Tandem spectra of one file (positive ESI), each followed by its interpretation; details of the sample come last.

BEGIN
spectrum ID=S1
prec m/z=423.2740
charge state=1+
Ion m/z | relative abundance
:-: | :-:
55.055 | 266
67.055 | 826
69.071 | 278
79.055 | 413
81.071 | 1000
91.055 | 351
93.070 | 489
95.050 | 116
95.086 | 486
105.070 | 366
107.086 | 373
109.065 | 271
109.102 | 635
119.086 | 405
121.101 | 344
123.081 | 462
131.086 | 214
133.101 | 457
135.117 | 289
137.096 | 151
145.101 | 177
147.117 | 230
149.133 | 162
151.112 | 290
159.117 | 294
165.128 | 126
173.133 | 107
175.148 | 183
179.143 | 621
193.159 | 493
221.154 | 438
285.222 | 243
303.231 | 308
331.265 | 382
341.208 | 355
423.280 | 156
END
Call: Composition C24H39O6+; not identified further. Likely class: Fatty Acyls. (p = 0.98). CE 27.5.
Assigned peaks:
- m/z 423.280 C24H39O6+ precursor
- m/z 331.265 C22H35O2+ (loss of C2H4O4)
- m/z 285.222 C20H29O+
- m/z 221.154 C14H21O2+
- m/z 193.159 C13H21O+
- m/z 179.143 C12H19O+
- m/z 175.148 C13H19+
- m/z 173.133 C13H17+
- m/z 165.128 C11H17O+
- m/z 159.117 C12H15+
- m/z 151.112 C10H15O+
- m/z 149.133 C11H17+
- m/z 147.117 C11H15+
- m/z 145.101 C11H13+
- m/z 137.096 C9H13O+
- m/z 135.117 C10H15+
- m/z 133.101 C10H13+
- m/z 131.086 C10H11+
- m/z 123.081 C8H11O+
- m/z 121.101 C9H13+
- m/z 119.086 C9H11+
- m/z 109.102 C8H13+
- m/z 109.065 C7H9O+
- m/z 107.086 C8H11+
- m/z 105.070 C8H9+
- m/z 95.086 C7H11+
- m/z 95.050 C6H7O+
- m/z 93.070 C7H9+
- m/z 91.055 C7H7+
- m/z 81.071 C6H9+
- m/z 79.055 C6H7+
- m/z 69.071 C5H9+
- m/z 67.055 C5H7+
- m/z 55.055 C4H7+

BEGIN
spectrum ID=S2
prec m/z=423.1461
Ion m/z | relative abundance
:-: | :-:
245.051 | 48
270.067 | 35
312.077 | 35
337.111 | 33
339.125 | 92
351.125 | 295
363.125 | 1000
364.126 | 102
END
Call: Unassigned. CE 27.5.

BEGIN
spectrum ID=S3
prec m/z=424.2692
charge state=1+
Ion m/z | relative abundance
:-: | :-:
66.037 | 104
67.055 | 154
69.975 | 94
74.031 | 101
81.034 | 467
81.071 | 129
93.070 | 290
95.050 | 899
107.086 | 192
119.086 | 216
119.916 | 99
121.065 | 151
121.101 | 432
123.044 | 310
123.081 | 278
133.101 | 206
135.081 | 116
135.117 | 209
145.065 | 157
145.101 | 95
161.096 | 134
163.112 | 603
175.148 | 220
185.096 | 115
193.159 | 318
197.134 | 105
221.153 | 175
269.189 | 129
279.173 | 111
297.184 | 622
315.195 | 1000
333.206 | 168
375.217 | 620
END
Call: C23H38NO6+; most likely C23H34O6 as [M+NH4]+. No structure assigned. (p = 0.98). CE 27.5.
Assigned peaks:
- m/z 375.217 C22H31O5+ (loss of CH7NO)
- m/z 333.206 C20H29O4+ (loss of C3H9NO2)
- m/z 315.195 C20H27O3+
- m/z 221.153 C14H21O2+
- m/z 193.159 C13H21O+
- m/z 185.096 C13H13O+
- m/z 175.148 C13H19+
- m/z 163.112 C11H15O+
- m/z 161.096 C11H13O+
- m/z 145.101 C11H13+
- m/z 145.065 C10H9O+
- m/z 135.117 C10H15+
- m/z 135.081 C9H11O+
- m/z 133.101 C10H13+
- m/z 123.081 C8H11O+
- m/z 123.044 C7H7O2+
- m/z 121.101 C9H13+
- m/z 121.065 C8H9O+
- m/z 119.086 C9H11+
- m/z 107.086 C8H11+
- m/z 95.050 C6H7O+
- m/z 93.070 C7H9+
- m/z 81.071 C6H9+
- m/z 81.034 C5H5O+
- m/z 67.055 C5H7+

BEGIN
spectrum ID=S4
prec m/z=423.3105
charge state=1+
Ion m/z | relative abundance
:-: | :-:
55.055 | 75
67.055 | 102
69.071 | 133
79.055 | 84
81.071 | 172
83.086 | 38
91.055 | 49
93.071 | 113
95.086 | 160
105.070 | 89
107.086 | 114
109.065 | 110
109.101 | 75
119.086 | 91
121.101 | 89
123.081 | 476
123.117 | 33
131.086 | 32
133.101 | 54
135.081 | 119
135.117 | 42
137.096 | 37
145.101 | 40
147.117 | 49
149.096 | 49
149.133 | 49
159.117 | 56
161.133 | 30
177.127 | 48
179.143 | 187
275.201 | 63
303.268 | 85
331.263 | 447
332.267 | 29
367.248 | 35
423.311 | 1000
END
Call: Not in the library, but it fragments like MG 18:3 offset by +70.0419 = +C4H6O. 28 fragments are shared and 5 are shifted. So [M+H]+ of C25H42O5. The formula is firmer than the structure. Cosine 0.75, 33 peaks. CE 27.5.
Assigned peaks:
- m/z 423.311 C25H43O5+ precursor
- m/z 331.263 C22H35O2+ (loss of C3H8O3)
- m/z 303.268 C21H35O+
- m/z 179.143 C12H19O+
- m/z 177.127 C12H17O+
- m/z 161.133 C12H17+
- m/z 159.117 C12H15+
- m/z 149.133 C11H17+
- m/z 149.096 C10H13O+
- m/z 147.117 C11H15+
- m/z 145.101 C11H13+
- m/z 137.096 C9H13O+
- m/z 135.117 C10H15+
- m/z 135.081 C9H11O+
- m/z 133.101 C10H13+
- m/z 131.086 C10H11+
- m/z 123.117 C9H15+
- m/z 121.101 C9H13+
- m/z 119.086 C9H11+
- m/z 109.101 C8H13+
- m/z 107.086 C8H11+
- m/z 105.070 C8H9+
- m/z 95.086 C7H11+
- m/z 93.071 C7H9+
- m/z 91.055 C7H7+
- m/z 83.086 C6H11+
- m/z 81.071 C6H9+
- m/z 79.055 C6H7+
- m/z 69.071 C5H9+
- m/z 67.055 C5H7+
- m/z 55.055 C4H7+

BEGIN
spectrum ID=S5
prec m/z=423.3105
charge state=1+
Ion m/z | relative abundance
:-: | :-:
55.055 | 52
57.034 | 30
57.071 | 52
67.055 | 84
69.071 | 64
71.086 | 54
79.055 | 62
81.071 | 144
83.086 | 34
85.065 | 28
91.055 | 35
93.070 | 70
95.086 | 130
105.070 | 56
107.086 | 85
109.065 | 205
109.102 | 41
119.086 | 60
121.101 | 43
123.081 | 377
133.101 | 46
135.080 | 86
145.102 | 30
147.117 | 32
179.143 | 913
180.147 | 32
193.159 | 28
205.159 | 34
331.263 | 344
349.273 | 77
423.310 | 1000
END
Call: C25H43O5+; most likely C25H42O5 as [M+H]+. No structure assigned. (p = 0.83). CE 27.5.
Possible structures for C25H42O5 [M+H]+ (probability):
- CCCCCc1oc(C=CCCCCCCCCC(=O)OCC(O)CO)c(C)c1C (in silico), p=16%
- something else, p=84%
Assigned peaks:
- m/z 423.310 C25H43O5+ precursor
- m/z 331.263 C22H35O2+ (loss of C3H8O3)
- m/z 179.143 C12H19O+
- m/z 135.080 C9H11O+
- m/z 133.101 C10H13+
- m/z 123.081 C8H11O+
- m/z 121.101 C9H13+
- m/z 119.086 C9H11+
- m/z 109.102 C8H13+
- m/z 109.065 C7H9O+
- m/z 107.086 C8H11+
- m/z 105.070 C8H9+
- m/z 95.086 C7H11+
- m/z 93.070 C7H9+
- m/z 81.071 C6H9+
- m/z 79.055 C6H7+
- m/z 71.086 C5H11+
- m/z 69.071 C5H9+
- m/z 67.055 C5H7+
- m/z 57.071 C4H9+
- m/z 55.055 C4H7+

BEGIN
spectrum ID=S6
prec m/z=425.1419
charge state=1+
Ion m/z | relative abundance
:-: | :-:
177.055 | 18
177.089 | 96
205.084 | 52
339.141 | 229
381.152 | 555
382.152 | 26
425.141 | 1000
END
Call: C18H26NaO10+; most likely C18H26O10 as [M+Na]+. No structure assigned. (p = 0.97). CE 27.5.
Assigned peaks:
- m/z 425.141 C18H26NaO10+ precursor
- m/z 381.152 C17H26NaO8+ (loss of CO2)
- m/z 339.141 C15H24NaO7+ (loss of C3H2O3)
- m/z 205.084 C10H14NaO3+
- m/z 177.089 C9H14NaO2+

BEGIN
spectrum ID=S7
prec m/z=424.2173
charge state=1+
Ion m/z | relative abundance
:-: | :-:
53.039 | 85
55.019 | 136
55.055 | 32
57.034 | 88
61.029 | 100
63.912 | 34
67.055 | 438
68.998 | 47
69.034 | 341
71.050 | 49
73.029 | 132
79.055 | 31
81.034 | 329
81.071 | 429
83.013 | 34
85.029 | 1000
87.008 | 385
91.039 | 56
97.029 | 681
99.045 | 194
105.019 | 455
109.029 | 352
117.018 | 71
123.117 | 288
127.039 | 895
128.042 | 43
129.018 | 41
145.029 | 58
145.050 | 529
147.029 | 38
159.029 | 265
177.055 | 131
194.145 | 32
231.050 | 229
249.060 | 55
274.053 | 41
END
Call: C18H34NO10+; most likely C18H30O10 as [M+NH4]+. No structure assigned. (p = 0.99). CE 27.5.
Assigned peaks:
- m/z 231.050 C9H11O7+
- m/z 177.055 C10H9O3+
- m/z 159.029 C6H7O5+
- m/z 145.050 C6H9O4+
- m/z 145.029 C9H5O2+
- m/z 129.018 C5H5O4+
- m/z 127.039 C6H7O3+
- m/z 123.117 C9H15+
- m/z 117.018 C4H5O4+
- m/z 109.029 C6H5O2+
- m/z 105.019 C3H5O4+
- m/z 99.045 C5H7O2+
- m/z 97.029 C5H5O2+
- m/z 91.039 C3H7O3+
- m/z 87.008 C3H3O3+
- m/z 85.029 C4H5O2+
- m/z 81.071 C6H9+
- m/z 81.034 C5H5O+
- m/z 73.029 C3H5O2+
- m/z 71.050 C4H7O+
- m/z 69.034 C4H5O+
- m/z 68.998 C3HO2+
- m/z 67.055 C5H7+
- m/z 61.029 C2H5O2+
- m/z 57.034 C3H5O+
- m/z 55.019 C3H3O+
- m/z 53.039 C4H5+

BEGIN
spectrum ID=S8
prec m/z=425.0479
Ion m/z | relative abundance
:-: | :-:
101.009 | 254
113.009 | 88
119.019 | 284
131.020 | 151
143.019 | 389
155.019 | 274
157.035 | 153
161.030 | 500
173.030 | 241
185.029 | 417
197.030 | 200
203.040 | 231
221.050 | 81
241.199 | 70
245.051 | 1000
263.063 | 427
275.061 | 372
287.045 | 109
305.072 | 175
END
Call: Not annotated. CE 27.5.

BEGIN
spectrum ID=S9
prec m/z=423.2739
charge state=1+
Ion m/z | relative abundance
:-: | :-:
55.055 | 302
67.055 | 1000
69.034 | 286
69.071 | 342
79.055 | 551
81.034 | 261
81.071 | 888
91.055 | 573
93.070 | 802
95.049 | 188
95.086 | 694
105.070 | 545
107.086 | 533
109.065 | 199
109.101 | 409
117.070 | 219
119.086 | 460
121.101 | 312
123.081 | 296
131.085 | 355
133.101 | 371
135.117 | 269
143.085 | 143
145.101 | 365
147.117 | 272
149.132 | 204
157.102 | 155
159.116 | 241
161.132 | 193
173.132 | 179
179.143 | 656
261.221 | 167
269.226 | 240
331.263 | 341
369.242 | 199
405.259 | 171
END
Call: Composition C24H39O6+; not identified further. (p = 0.99). CE 27.5.
Assigned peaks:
- m/z 331.263 C22H35O2+ (loss of C2H4O4)
- m/z 269.226 C20H29+
- m/z 179.143 C12H19O+
- m/z 173.132 C13H17+
- m/z 161.132 C12H17+
- m/z 159.116 C12H15+
- m/z 157.102 C12H13+
- m/z 149.132 C11H17+
- m/z 147.117 C11H15+
- m/z 145.101 C11H13+
- m/z 143.085 C11H11+
- m/z 135.117 C10H15+
- m/z 133.101 C10H13+
- m/z 131.085 C10H11+
- m/z 123.081 C8H11O+
- m/z 121.101 C9H13+
- m/z 119.086 C9H11+
- m/z 117.070 C9H9+
- m/z 109.101 C8H13+
- m/z 109.065 C7H9O+
- m/z 107.086 C8H11+
- m/z 105.070 C8H9+
- m/z 95.086 C7H11+
- m/z 95.049 C6H7O+
- m/z 93.070 C7H9+
- m/z 91.055 C7H7+
- m/z 81.071 C6H9+
- m/z 81.034 C5H5O+
- m/z 79.055 C6H7+
- m/z 69.071 C5H9+
- m/z 69.034 C4H5O+
- m/z 67.055 C5H7+
- m/z 55.055 C4H7+

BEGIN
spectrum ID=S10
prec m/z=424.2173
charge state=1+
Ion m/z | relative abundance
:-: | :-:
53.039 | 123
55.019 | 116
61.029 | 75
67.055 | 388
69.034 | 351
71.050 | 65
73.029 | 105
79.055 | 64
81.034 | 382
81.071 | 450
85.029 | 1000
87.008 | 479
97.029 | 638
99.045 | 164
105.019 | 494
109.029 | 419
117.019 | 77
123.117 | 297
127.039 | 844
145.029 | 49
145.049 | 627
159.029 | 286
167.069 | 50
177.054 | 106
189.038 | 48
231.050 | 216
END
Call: C18H34NO10+; most likely C18H30O10 as [M+NH4]+. No structure assigned. (p = 0.99). CE 27.5.
Assigned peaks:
- m/z 231.050 C9H11O7+
- m/z 159.029 C6H7O5+
- m/z 145.049 C6H9O4+
- m/z 145.029 C9H5O2+
- m/z 127.039 C6H7O3+
- m/z 123.117 C9H15+
- m/z 117.019 C4H5O4+
- m/z 109.029 C6H5O2+
- m/z 105.019 C3H5O4+
- m/z 99.045 C5H7O2+
- m/z 97.029 C5H5O2+
- m/z 87.008 C3H3O3+
- m/z 85.029 C4H5O2+
- m/z 81.071 C6H9+
- m/z 81.034 C5H5O+
- m/z 79.055 C6H7+
- m/z 73.029 C3H5O2+
- m/z 71.050 C4H7O+
- m/z 69.034 C4H5O+
- m/z 67.055 C5H7+
- m/z 61.029 C2H5O2+
- m/z 55.019 C3H3O+
- m/z 53.039 C4H5+

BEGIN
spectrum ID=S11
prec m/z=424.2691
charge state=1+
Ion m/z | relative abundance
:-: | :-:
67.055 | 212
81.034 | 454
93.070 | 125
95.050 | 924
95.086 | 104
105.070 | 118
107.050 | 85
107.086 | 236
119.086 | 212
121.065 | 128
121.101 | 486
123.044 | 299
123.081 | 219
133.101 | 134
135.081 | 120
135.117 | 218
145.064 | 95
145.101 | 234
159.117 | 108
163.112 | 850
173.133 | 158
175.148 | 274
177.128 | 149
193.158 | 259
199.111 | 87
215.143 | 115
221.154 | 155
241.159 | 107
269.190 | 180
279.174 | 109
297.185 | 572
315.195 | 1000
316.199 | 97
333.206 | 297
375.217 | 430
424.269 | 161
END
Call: C23H38NO6+; most likely C23H34O6 as [M+NH4]+. No structure assigned. (p = 0.98). CE 27.5.
Assigned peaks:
- m/z 424.269 C23H38NO6+ precursor
- m/z 375.217 C22H31O5+ (loss of CH7NO)
- m/z 333.206 C20H29O4+ (loss of C3H9NO2)
- m/z 315.195 C20H27O3+
- m/z 297.185 C20H25O2+
- m/z 279.174 C20H23O+
- m/z 221.154 C14H21O2+
- m/z 215.143 C15H19O+
- m/z 199.111 C14H15O+
- m/z 193.158 C13H21O+
- m/z 177.128 C12H17O+
- m/z 175.148 C13H19+
- m/z 173.133 C13H17+
- m/z 163.112 C11H15O+
- m/z 159.117 C12H15+
- m/z 145.101 C11H13+
- m/z 145.064 C10H9O+
- m/z 135.117 C10H15+
- m/z 135.081 C9H11O+
- m/z 133.101 C10H13+
- m/z 123.081 C8H11O+
- m/z 123.044 C7H7O2+
- m/z 121.101 C9H13+
- m/z 121.065 C8H9O+
- m/z 119.086 C9H11+
- m/z 107.086 C8H11+
- m/z 107.050 C7H7O+
- m/z 105.070 C8H9+
- m/z 95.086 C7H11+
- m/z 95.050 C6H7O+
- m/z 93.070 C7H9+
- m/z 81.034 C5H5O+
- m/z 67.055 C5H7+

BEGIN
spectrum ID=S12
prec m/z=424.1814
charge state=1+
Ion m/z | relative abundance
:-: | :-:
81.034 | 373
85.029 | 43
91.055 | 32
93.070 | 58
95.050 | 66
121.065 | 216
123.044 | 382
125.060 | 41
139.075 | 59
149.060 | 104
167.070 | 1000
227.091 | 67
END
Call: C17H30NO11+; most likely C17H26O11 as [M+NH4]+. No structure assigned. Likely class: Prenol lipids. (p = 0.99). CE 27.5.
Assigned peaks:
- m/z 227.091 C11H15O5+
- m/z 167.070 C9H11O3+
- m/z 149.060 C9H9O2+
- m/z 139.075 C8H11O2+
- m/z 125.060 C7H9O2+
- m/z 123.044 C7H7O2+
- m/z 121.065 C8H9O+
- m/z 95.050 C6H7O+
- m/z 93.070 C7H9+
- m/z 85.029 C4H5O2+
- m/z 81.034 C5H5O+

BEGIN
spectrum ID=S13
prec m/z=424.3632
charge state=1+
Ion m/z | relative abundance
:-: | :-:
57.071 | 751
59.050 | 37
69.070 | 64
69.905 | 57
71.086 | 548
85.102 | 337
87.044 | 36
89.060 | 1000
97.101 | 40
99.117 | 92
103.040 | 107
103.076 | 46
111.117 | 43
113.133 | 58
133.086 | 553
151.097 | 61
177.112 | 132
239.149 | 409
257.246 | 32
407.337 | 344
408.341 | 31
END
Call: C22H50NO6+; most likely C22H46O6 as [M+NH4]+. No structure assigned. Likely class: Organooxygen compounds. (p = 0.91). CE 27.5.
Assigned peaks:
- m/z 407.337 C22H47O6+ (loss of NH3)
- m/z 239.149 C10H23O6+
- m/z 151.097 C6H15O4+
- m/z 113.133 C8H17+
- m/z 111.117 C8H15+
- m/z 103.076 C5H11O2+
- m/z 103.040 C4H7O3+
- m/z 99.117 C7H15+
- m/z 97.101 C7H13+
- m/z 85.102 C6H13+
- m/z 71.086 C5H11+
- m/z 69.070 C5H9+
- m/z 57.071 C4H9+

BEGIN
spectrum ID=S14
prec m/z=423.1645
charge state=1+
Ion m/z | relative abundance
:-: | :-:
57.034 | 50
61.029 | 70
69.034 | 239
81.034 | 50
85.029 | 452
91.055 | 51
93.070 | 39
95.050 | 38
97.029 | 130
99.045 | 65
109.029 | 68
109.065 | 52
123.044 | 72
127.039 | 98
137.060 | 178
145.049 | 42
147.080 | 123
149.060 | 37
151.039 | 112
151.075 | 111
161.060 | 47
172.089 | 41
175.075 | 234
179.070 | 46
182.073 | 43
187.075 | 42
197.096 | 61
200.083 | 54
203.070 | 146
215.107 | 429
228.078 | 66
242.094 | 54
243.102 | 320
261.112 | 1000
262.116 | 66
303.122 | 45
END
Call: C21H27O9+; most likely C21H26O9 as [M+H]+. No structure assigned. (p = 0.92). CE 27.5.
Assigned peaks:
- m/z 303.122 C17H19O5+
- m/z 261.112 C15H17O4+
- m/z 243.102 C15H15O3+
- m/z 215.107 C14H15O2+
- m/z 203.070 C12H11O3+
- m/z 197.096 C14H13O+
- m/z 187.075 C12H11O2+
- m/z 179.070 C10H11O3+
- m/z 175.075 C11H11O2+
- m/z 161.060 C10H9O2+
- m/z 151.075 C9H11O2+
- m/z 151.039 C8H7O3+
- m/z 147.080 C10H11O+
- m/z 145.049 C6H9O4+
- m/z 137.060 C8H9O2+
- m/z 127.039 C6H7O3+
- m/z 123.044 C7H7O2+
- m/z 109.065 C7H9O+
- m/z 109.029 C6H5O2+
- m/z 99.045 C5H7O2+
- m/z 97.029 C5H5O2+
- m/z 91.055 C7H7+
- m/z 85.029 C4H5O2+
- m/z 81.034 C5H5O+
- m/z 69.034 C4H5O+
- m/z 61.029 C2H5O2+
- m/z 57.034 C3H5O+

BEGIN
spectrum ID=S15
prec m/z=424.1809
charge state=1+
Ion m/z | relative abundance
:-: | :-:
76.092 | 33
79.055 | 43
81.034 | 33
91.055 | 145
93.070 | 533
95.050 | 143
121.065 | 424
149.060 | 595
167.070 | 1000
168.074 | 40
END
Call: C17H30NO11+; most likely C17H26O11 as [M+NH4]+. No structure assigned. Likely class: Prenol lipids. (p = 0.96). CE 27.5.
Possible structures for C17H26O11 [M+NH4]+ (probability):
- 8-O-acetylharpagide, CC(=O)OC1(C)CC(O)C2(O)C=COC(OC3OC(CO)C(O)C(O)C3O)C12, p=8%
- CC(=O)OC1(C)C(O)C(O)C2C=COC(OC3OC(CO)C(O)C(O)C3O)C21, p=4%
- something else, p=88%
Assigned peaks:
- m/z 167.070 C9H11O3+
- m/z 149.060 C9H9O2+
- m/z 121.065 C8H9O+
- m/z 95.050 C6H7O+
- m/z 93.070 C7H9+
- m/z 91.055 C7H7+
- m/z 79.055 C6H7+

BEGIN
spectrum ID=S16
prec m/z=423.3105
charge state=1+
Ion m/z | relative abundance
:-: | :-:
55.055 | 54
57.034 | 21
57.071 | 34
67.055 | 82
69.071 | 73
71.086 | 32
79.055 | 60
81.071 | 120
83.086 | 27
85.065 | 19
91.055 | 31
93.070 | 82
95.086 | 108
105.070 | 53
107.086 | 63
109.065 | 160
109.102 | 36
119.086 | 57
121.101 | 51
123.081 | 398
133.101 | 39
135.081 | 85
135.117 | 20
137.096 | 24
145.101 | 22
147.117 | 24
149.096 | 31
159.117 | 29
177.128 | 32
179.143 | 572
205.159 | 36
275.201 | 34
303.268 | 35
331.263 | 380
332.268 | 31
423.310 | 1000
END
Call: C25H43O5+; most likely C25H42O5 as [M+H]+. No structure assigned. (p = 0.83). CE 27.5.
Possible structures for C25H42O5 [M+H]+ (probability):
- CCCCCc1oc(C=CCCCCCCCCC(=O)OCC(O)CO)c(C)c1C (in silico), p=16%
- something else, p=84%
Assigned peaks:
- m/z 423.310 C25H43O5+ precursor
- m/z 331.263 C22H35O2+ (loss of C3H8O3)
- m/z 303.268 C21H35O+
- m/z 275.201 C18H27O2+
- m/z 205.159 C14H21O+
- m/z 179.143 C12H19O+
- m/z 177.128 C12H17O+
- m/z 159.117 C12H15+
- m/z 149.096 C10H13O+
- m/z 147.117 C11H15+
- m/z 137.096 C9H13O+
- m/z 135.081 C9H11O+
- m/z 133.101 C10H13+
- m/z 123.081 C8H11O+
- m/z 121.101 C9H13+
- m/z 119.086 C9H11+
- m/z 109.102 C8H13+
- m/z 109.065 C7H9O+
- m/z 107.086 C8H11+
- m/z 105.070 C8H9+
- m/z 95.086 C7H11+
- m/z 93.070 C7H9+
- m/z 91.055 C7H7+
- m/z 83.086 C6H11+
- m/z 81.071 C6H9+
- m/z 79.055 C6H7+
- m/z 71.086 C5H11+
- m/z 69.071 C5H9+
- m/z 67.055 C5H7+
- m/z 57.071 C4H9+
- m/z 55.055 C4H7+

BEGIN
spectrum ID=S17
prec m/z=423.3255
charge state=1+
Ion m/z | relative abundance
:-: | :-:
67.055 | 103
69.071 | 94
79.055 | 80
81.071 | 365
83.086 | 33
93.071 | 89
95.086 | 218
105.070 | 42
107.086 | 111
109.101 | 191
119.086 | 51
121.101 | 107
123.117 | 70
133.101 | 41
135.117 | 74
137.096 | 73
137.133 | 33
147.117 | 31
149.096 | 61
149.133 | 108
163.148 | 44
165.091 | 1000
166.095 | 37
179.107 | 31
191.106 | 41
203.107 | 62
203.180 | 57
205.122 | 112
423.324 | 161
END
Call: Composition C29H43O2+; not identified further. Likely class: Prenol lipids. (p = 1.00). CE 27.5.
Possible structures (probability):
- Vatiquinone, CC(C)=CCCC(C)=CCCC(C)=CCCC(C)(O)CCC1=C(C)C(=O)C(C)=C(C)C1=O as [M+H-H2O]+, p=30%
- CC(C)=CCCC(C)=CC=CC(C)=CCCC1(C)CCc2c(C)c(O)c(C)c(C)c2O1 as [M+H]+, p=10%
- something else, p=60%
Assigned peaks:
- m/z 423.324 C29H43O2+ precursor
- m/z 205.122 C13H17O2+
- m/z 203.180 C15H23+
- m/z 203.107 C13H15O2+
- m/z 191.106 C12H15O2+
- m/z 165.091 C10H13O2+
- m/z 163.148 C12H19+
- m/z 149.133 C11H17+
- m/z 149.096 C10H13O+
- m/z 137.096 C9H13O+
- m/z 135.117 C10H15+
- m/z 133.101 C10H13+
- m/z 123.117 C9H15+
- m/z 121.101 C9H13+
- m/z 119.086 C9H11+
- m/z 109.101 C8H13+
- m/z 107.086 C8H11+
- m/z 105.070 C8H9+
- m/z 95.086 C7H11+
- m/z 93.071 C7H9+
- m/z 81.071 C6H9+
- m/z 79.055 C6H7+
- m/z 69.071 C5H9+
- m/z 67.055 C5H7+

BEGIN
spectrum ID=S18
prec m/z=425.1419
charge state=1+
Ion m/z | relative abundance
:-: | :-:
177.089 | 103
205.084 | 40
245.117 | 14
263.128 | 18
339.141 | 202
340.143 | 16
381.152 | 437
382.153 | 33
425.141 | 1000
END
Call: C18H26NaO10+; most likely C18H26O10 as [M+Na]+. No structure assigned. (p = 0.96). CE 27.5.
Assigned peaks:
- m/z 425.141 C18H26NaO10+ precursor
- m/z 381.152 C17H26NaO8+ (loss of CO2)
- m/z 339.141 C15H24NaO7+ (loss of C3H2O3)
- m/z 263.128 C15H19O4+
- m/z 205.084 C10H14NaO3+
- m/z 177.089 C9H14NaO2+

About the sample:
Source given for the study: Leonurus japonicus
Instrument: Q Exactive
Title: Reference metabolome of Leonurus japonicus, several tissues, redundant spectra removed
